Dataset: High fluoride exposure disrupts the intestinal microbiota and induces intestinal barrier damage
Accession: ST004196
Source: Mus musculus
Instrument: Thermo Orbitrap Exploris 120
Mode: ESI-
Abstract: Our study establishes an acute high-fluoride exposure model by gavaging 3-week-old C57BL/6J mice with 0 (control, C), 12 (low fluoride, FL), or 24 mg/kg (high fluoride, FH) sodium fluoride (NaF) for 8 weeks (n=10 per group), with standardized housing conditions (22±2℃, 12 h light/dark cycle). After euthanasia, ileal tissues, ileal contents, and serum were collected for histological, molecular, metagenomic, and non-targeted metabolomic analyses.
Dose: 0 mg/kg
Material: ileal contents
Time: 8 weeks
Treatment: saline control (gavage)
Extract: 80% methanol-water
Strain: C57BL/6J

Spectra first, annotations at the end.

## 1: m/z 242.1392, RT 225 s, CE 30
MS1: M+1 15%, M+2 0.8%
72.0454[5](C3H6NO-) 74.0246[100](C2H4NO2-) 242.1392[62](precursor)
## 2: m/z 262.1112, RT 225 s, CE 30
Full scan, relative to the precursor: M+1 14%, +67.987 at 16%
79.9572[7] 80.9652[3] 120.0122[100](C3H6NO2S-) 175.0797[19](C8H15O2S- loss of C3H5NO2)
## 3: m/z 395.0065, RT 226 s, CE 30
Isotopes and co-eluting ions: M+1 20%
79.9573[3] 80.9651[7](HO3S-) 300.0268[35](C15H8O7-•) 313.0341[2] 315.0501[100](C16H11O7- loss of SO3) 315.1249[4] 349.2004[5] 395.0063[15](precursor)
## 4: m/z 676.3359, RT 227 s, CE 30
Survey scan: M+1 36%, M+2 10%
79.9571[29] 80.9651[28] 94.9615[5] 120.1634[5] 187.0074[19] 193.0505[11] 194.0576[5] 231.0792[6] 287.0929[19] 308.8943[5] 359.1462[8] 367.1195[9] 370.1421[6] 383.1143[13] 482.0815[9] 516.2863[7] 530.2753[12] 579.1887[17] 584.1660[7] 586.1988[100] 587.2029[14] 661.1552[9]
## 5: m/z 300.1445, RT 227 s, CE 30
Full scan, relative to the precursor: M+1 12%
74.0246[56](C2H4NO2-) 80.9650[2] 116.0351[100](C4H6NO3-) 135.0085[8] 137.0244[9](C7H5O3-) 163.0034[21] 163.1132[4] 165.0192[3] 181.1230[16](C11H17O2-) 183.1027[9](C10H15O3-) 194.1555[2] 238.1449[4] 282.1340[10](C14H20NO5- loss of H2O) 300.1446[61](precursor)
## 6: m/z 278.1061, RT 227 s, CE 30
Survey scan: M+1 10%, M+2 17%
74.0245[2] 124.0072[100](C2H6NO3S-) 242.1395[3] 278.1061[45](precursor)
## 7: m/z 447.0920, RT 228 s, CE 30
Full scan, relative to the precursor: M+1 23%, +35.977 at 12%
300.0269[100](C15H8O7-•) 301.0346[91](C15H9O7-) 447.0935[26](precursor)
## 8: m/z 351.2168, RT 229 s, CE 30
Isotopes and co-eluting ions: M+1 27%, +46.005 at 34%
80.9649[1] 96.9599[1] 124.0073[1] 225.1491[1](C13H21O3-) 270.1136[1] 271.0593[1] 287.2015[1](C19H27O2- loss of CH2O2 + H2O) 289.2172[2](C19H29O2- loss of CH2O3) 305.2107[2](C19H29O3- loss of CH2O2) 307.2273[2](C19H31O3- loss of CO2) 333.2051[1] 351.2165[100](precursor)
## 9: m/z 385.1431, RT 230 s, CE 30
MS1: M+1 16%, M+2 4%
80.9650[11](HO3S-) 124.0765[3] 134.0973[10](C9H12N-) 257.1655[5](C16H21N2O-) 259.1807[100](C16H23N2O-) 385.1426[30](precursor)
## 10: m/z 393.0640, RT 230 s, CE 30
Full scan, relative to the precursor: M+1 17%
123.0449[3] 165.0553[4](C9H9O3-) 197.0450[2] 313.1071[92](C18H17O5- loss of SO3) 393.0634[100](precursor)
## 11: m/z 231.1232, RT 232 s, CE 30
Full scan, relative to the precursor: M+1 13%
59.0137[19](C2H3O2-) 74.0247[3] 79.9572[23] 80.9649[5] 151.1127[2] 157.9312[3] 163.0033[11] 164.0094[3] 169.1232[39](C10H17O2- loss of CH2O3) 171.1023[100](C9H15O3- loss of C2H4O2) 191.0000[31] 213.1132[13](C11H17O4- loss of H2O) 231.1234[48](precursor)
## 12: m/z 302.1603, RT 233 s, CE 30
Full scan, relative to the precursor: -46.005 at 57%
61.9882[4] 62.9904[2] 73.0292[4](C3H5O2-) 74.0247[63](C2H4NO2-) 79.9573[10] 80.9649[12] 86.8977[2] 96.9599[5] 116.0351[100](C4H6NO3-) 153.1544[2] 163.0032[4] 165.1281[5](C11H17O-) 177.0825[3] 183.1390[16](C11H19O2-) 185.1178[11](C10H17O3-) 214.0947[2] 228.1307[4] 242.1475[6] 274.0765[3] 284.1500[16](C14H22NO5- loss of H2O) 302.1610[100](precursor)
## 13: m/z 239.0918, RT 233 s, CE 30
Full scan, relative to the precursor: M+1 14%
59.0137[100](C2H3O2-) 74.0245[3] 87.0085[3] 96.9597[4] 133.1021[14](C10H13-) 135.0816[3] 179.0705[2] 195.1023[17](C11H15O3- loss of CO2)
## 14: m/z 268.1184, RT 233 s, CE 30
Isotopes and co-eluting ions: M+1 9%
74.0246[100](C2H4NO2-) 99.0448[4] 149.0969[4](C10H13O-) 193.0866[21](C11H13O3- loss of C2H5NO2) 211.0971[9](C11H15O4- loss of C2H3NO) 224.1289[4] 250.1077[5](C13H16NO4- loss of H2O) 268.1190[20](precursor)
## 15: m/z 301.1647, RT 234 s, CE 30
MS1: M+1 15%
59.0137[14](C2H3O2-) 73.0294[33](C3H5O2-) 135.0089[2] 137.0242[2] 163.0033[4] 227.1285[41](C12H19O4- loss of C3H6O2) 239.1647[17](C14H23O3- loss of CH2O3) 241.1440[92](C13H21O4- loss of C2H4O2) 283.1546[6](C15H23O5- loss of H2O) 301.1649[100](precursor)
## 16: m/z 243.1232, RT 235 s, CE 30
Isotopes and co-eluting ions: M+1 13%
57.0345[6](C3H5O-) 59.0137[100](C2H3O2-) 74.0246[7] 79.9571[5] 80.9651[4] 100.0038[18] 139.1125[31](C9H15O-) 142.0659[20] 168.0455[3] 181.1230[10](C11H17O2- loss of CH2O3) 183.1023[36](C10H15O3- loss of C2H4O2) 199.1336[22](C11H19O3- loss of CO2) 204.0249[6] 225.1126[12](C12H17O4- loss of H2O) 243.1229[54](precursor)
## 17: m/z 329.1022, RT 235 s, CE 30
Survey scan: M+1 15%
59.0138[3] 79.9573[2] 80.9650[3] 208.1422[4] 225.0914[8](C15H13O2-) 239.1073[13](C16H15O2- loss of C2H2O4) 241.1229[100](C16H17O2- loss of C2O4) 242.1268[3] 267.1024[24](C17H15O3- loss of CH2O3) 285.1129[67](C17H17O4- loss of CO2) 311.0919[75](C18H15O5- loss of H2O) 329.1026[80](precursor)
## 18: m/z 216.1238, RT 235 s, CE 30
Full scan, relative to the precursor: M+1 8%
72.0455[7](C3H6NO-) 74.0246[100](C2H4NO2-) 116.0351[66](C4H6NO3-) 198.1137[3] 216.1234[12](precursor)
## 19: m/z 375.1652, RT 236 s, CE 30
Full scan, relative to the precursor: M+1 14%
57.0346[2](C3H5O-) 59.0137[3](C2H3O2-) 71.0137[4](C3H3O2-) 75.0086[19](C2H3O3-) 85.0294[25](C4H5O2-) 87.0086[2](C3H3O3-) 95.0136[3](C5H3O2-) 99.0087[5](C4H3O3-) 111.0085[2](C5H3O3-) 113.0242[29](C5H5O3-) 117.0195[2](C4H5O4-) 124.0071[9] 129.0192[3](C5H5O4-) 155.1439[3](C10H19O-) 157.0138[6](C6H5O5-) 175.0245[7](C6H7O6-) 199.1336[17](C11H19O3-) 313.1643[7](C16H25O6- loss of CH2O3) 315.1442[3](C15H23O7- loss of C2H4O2) 331.1758[4](C16H27O7- loss of CO2) 357.1535[7] 375.1653[100](precursor)
## 20: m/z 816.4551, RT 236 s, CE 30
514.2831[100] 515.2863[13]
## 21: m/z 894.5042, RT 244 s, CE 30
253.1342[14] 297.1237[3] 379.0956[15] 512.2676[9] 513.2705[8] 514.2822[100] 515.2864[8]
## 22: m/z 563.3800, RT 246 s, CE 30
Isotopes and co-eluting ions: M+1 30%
131.0823[1](C5H11N2O2-) 173.1040[5](C6H13N4O2-) 503.3474[1](C29H47N2O5- loss of CH4N2O) 521.3585[8](C29H49N2O6- loss of CH2N2) 546.3544[1](C30H48N3O6- loss of NH3) 563.3790[100](precursor)
## 23: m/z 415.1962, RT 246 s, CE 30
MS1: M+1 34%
59.0138[7](C2H3O2-) 71.0137[8](C3H3O2-) 72.9930[5](C2HO3-) 75.0087[15](C2H3O3-) 85.0293[12](C4H5O2-) 87.0087[7](C3H3O3-) 89.0243[3](C3H5O3-) 99.0085[4](C4H3O3-) 103.0033[5](C3H3O4-) 113.0242[34](C5H5O3-) 116.0113[3] 117.0191[3](C4H5O4-) 129.0191[4](C5H5O4-) 131.0345[2](C5H7O4-) 157.0139[7](C6H5O5-) 175.0244[10](C6H7O6-) 193.0349[5](C6H9O7-) 221.1541[3](C14H21O2-) 239.1647[32](C14H23O3-) 297.1698[3](C16H25O5-) 397.1853[3](C20H29O8- loss of H2O) 415.1959[100](precursor)
## 24: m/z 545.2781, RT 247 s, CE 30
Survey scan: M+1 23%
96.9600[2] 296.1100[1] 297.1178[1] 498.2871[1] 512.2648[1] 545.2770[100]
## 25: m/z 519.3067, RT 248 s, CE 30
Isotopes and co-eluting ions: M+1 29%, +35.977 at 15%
96.0089[16](C4H2NO2-) 114.0194[4](C4H4NO3-) 131.0460[6](C4H7N2O3-) 386.2694[1](C24H36NO3-) 404.2792[9](C24H38NO4-) 501.2958[13](C28H41N2O6- loss of H2O) 502.2970[1] 519.3049[100](precursor)

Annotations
1 (242.1392): Likely formula C12H21NO4 ([M-H]-, ion C12H20NO4-). Class: Carboxylic acids and derivatives. (p = 0.98)
2 (262.1112): Composition C11H20NO4S-; not identified further. Possibly formed in the source. (p = 1.00)
3 (395.0065): Likely formula C16H12O10S ([M-H]-, ion C16H11O10S-).
Ranked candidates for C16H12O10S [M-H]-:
Persicarin, COc1cc(-c2oc3cc(O)cc(O)c3c(=O)c2OS(=O)(=O)O)ccc1O, p=0.18
COc1cc(-c2oc3cc(O)cc(OS(=O)(=O)O)c3c(=O)c2O)ccc1O, p=0.07
Tamarixetin 3-O-sulfate, COc1ccc(-c2oc3cc(O)cc(O)c3c(=O)c2OS(=O)(=O)O)cc1O, p=0.03
not listed, p=0.72
4 (676.3359): Unknown.
5 (300.1445): Likely formula C14H23NO6 ([M-H]-, ion C14H22NO6-). (p = 0.97)
6 (278.1061): Likely formula C11H21NO5S ([M-H]-, ion C11H20NO5S-). (p = 0.85)
7 (447.0920): Likely formula C21H20O11 ([M-H]-, ion C21H19O11-).
Ranked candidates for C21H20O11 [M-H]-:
quercitrin, CC1OC(Oc2c(-c3ccc(O)c(O)c3)oc3cc(O)cc(O)c3c2=O)C(O)C(O)C1O, p=0.14
CC1OC(Oc2c(-c3ccc(O)c(O)c3O)oc3cc(O)ccc3c2=O)C(O)C(O)C1O, p=0.11
CC1OC(Oc2cc3oc(-c4ccc(O)c(O)c4)cc(=O)c3c(O)c2O)C(O)C(O)C1O, p=0.07
quercetin 3-O-rhamnofuranoside, CC(O)C1OC(Oc2c(-c3ccc(O)c(O)c3)oc3cc(O)cc(O)c3c2=O)C(O)C1O, p=0.05
not listed, p=0.63
8 (351.2168): Composition C20H31O5-; not identified further. (p = 1.00)
9 (385.1431): C17H25N2O6S- fits the precursor and fragments; [M-H]- of C17H26N2O6S. Structure not assigned.
10 (393.0640): Likely formula C18H18O8S ([M-H]-, ion C18H17O8S-).
11 (231.1232): Composition C11H19O5-; not identified further.
12 (302.1603): Tentative composition C14H24NO6-.
13 (239.0918): Likely formula C12H16O5 ([M-H]-, ion C12H15O5-). (p = 0.95).
Ranked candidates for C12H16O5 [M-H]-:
O=C(O)CC=CCC1C(=O)CCC1CC(=O)O (in silico), p=0.12
2-carboxyethyl-5-furanpentanoic acid, O=C(O)CCCCc1ccc(CCC(=O)O)o1, p=0.07
O=C(O)CC1CCC2OC3CC2(CCC3=O)O1, p=0.07
O=C(O)CC1CCC2OC3CC2(CC2OC23)O1, p=0.05
3-methyl-5-carboxypropyl-2-furanpropanoic acid, Cc1cc(CCCC(=O)O)oc1CCC(=O)O, p=0.03
not listed, p=0.66
14 (268.1184): Composition C13H18NO5-; not identified further. (p = 1.00)
15 (301.1647): Composition C15H25O6-; not identified further.
16 (243.1232): Composition C12H19O5-; not identified further.
17 (329.1022): Likely formula C18H18O6 ([M-H]-, ion C18H17O6-).
Ranked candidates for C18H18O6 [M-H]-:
O=C(O)CCc1ccc(O)c(-c2cc(CCC(=O)O)ccc2O)c1, p=0.45
CCc1cc(Cc2cc(C)c(O)c(C(=O)O)c2)cc(C(=O)O)c1O, p=0.06
O=C(O)CCc1ccc(O)c(-c2ccc(O)c(CCC(=O)O)c2)c1 (in silico), p=0.03
not listed, p=0.46
18 (216.1238): Likely formula C10H19NO4 ([M-H]-, ion C10H18NO4-). Class: Carboxylic acids and derivatives. (p = 1.00).
Ranked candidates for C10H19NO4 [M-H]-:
2-(3-hydroxyoctanoylamino)acetic acid, CCCCCC(O)CC(=O)NCC(=O)O (in silico), p=0.15
not listed, p=0.85
19 (375.1652): Composition C17H27O9-; not identified further.
20 (816.4551): Unknown.
21 (894.5042): No annotation.
22 (563.3800): Composition C30H51N4O6-; not identified further. (p = 1.00)
23 (415.1962): Composition C20H31O9-; not identified further.
24 (545.2781): Unknown.
25 (519.3067): Level 3: related to the [M-H]- ion of Asn-UDCA, CC(CCC(=O)NC(CC(N)=O)C(=O)O)C1CCC2C3C(O)CC4CC(O)CCC4(C)C3CCC12C, with +O -H2 (+13.9793 Da). So [M-H]- of C28H44N2O7. The scaffold is a hypothesis.
